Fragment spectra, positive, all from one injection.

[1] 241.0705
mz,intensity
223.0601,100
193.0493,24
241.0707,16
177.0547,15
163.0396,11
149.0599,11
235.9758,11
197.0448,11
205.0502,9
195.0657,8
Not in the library, but it fragments like 2,3,4-Trihydroxybenzoic acid (O=C(O)c1ccc(O)c(O)c1O) offset by +70.0419 = +C4H6O. That gives C11H12O6 ([M+H]+). Treat the relationship as a lead only. It comes off at 0.7 min.
Peak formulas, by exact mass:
  149.0599 = C9H9O2+ (C2H4O4 lost)
  177.0547 = C10H9O3+ (CH2O2 + H2O lost)
  193.0493 = C10H9O4+ (CH4O2 lost)
  195.0657 = C10H11O4+ (CH2O2 lost)
  223.0601 = C11H11O5+ (H2O lost)
  241.0707 = precursor

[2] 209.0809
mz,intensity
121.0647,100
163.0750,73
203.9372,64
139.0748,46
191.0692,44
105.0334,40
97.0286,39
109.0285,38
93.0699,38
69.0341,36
The ion is C11H13O4+. Confidence 0.99. It comes off at 1.1 min.
Chance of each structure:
  CC(C=CC=O)=COC1C=C(C)C(=O)O1 as [M+H]+: 0.16
  Pestalafuranone H, CC(=O)C=CC1=C(C=CCO)C(=O)OC1 as [M+H]+: 0.07
  CC12C(=O)CC(=O)C1(C)C1OC2C2OC21 as [M+H]+: 0.05
  Massarilactone A, C=C1OC(=O)C23C1OC(CC(O)C2O)C3C as [M+H-H2O]+: 0.03
  something else: 0.69
Peak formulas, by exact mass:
  69.0341 = C4H5O+
  93.0699 = C7H9+
  97.0286 = C5H5O2+
  105.0334 = C7H5O+
  109.0285 = C6H5O2+
  121.0647 = C8H9O+ (C3H4O3 lost)
  139.0748 = C8H11O2+ (C3H2O2 lost)
  163.0750 = C10H11O2+ (CH2O2 lost)

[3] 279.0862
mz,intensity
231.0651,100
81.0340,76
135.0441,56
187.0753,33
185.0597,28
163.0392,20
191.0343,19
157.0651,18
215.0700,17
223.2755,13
Ion C14H15O6+, likely [M+H]+ of C14H14O6; structure open. Confidence 0.82. It comes off at 1.8 min.
Peak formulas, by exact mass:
  81.0340 = C5H5O+
  135.0441 = C8H7O2+
  157.0651 = C11H9O+
  163.0392 = C9H7O3+
  185.0597 = C12H9O2+ (C2H6O4 lost)
  187.0753 = C12H11O2+ (C2H4O4 lost)
  191.0343 = C10H7O4+ (C4H8O2 lost)
  215.0700 = C13H11O3+ (CH2O2 + H2O lost)
  231.0651 = C13H11O4+ (CH4O2 lost)

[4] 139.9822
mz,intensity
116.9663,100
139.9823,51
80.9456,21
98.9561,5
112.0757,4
Unassigned. It comes off at 1.9 min.

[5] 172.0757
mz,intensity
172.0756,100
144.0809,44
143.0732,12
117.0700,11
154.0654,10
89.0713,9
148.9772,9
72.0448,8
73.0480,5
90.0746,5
The ion is C11H10NO+. Confidence 1.00. It comes off at 2.0 min.
Chance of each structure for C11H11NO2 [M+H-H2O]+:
  Phensuximide, CN1C(=O)CC(c2ccccc2)C1=O: 0.10
  something else: 0.90
Peak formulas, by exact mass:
  72.0448 = C3H6NO+
  117.0700 = C9H9+ (C2HNO lost)
  143.0732 = C10H9N+•
  144.0809 = C10H10N+ (CO lost)
  154.0654 = C11H8N+ (H2O lost)
  172.0756 = precursor

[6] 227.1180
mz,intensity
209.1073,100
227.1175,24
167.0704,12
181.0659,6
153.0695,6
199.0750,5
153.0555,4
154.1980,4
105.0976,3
The ion is C14H15N2O+. Confidence 1.00. It comes off at 2.2 min.
Peak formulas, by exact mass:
  153.0695 = C12H9+ (C2H6N2O lost)
  181.0659 = C13H9O+ (CH6N2 lost)
  209.1073 = C14H13N2+ (H2O lost)
  227.1175 = precursor

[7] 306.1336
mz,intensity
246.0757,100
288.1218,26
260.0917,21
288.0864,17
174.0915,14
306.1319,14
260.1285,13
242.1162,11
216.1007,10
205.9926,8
Ion C16H20NO5+, likely [M+H]+ of C16H19NO5; structure open. Confidence 0.91. It comes off at 2.4 min.
Peak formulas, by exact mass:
  174.0915 = C11H12NO+
  242.1162 = C12H18O5+•
  246.0757 = C13H12NO4+ (C3H8O lost)
  260.0917 = C14H14NO4+ (C2H6O lost)
  260.1285 = C15H18NO3+ (CH2O2 lost)
  306.1319 = precursor

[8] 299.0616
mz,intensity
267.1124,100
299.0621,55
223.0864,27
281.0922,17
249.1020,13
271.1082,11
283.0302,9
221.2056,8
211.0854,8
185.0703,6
Not annotated. It comes off at 2.4 min.

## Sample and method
The study covers: Botrytis cinerea, Bacillus subtilis
MS platform: Q Exactive HF
Method: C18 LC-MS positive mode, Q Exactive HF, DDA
Project: Botrytis-Bacillus - Interaction
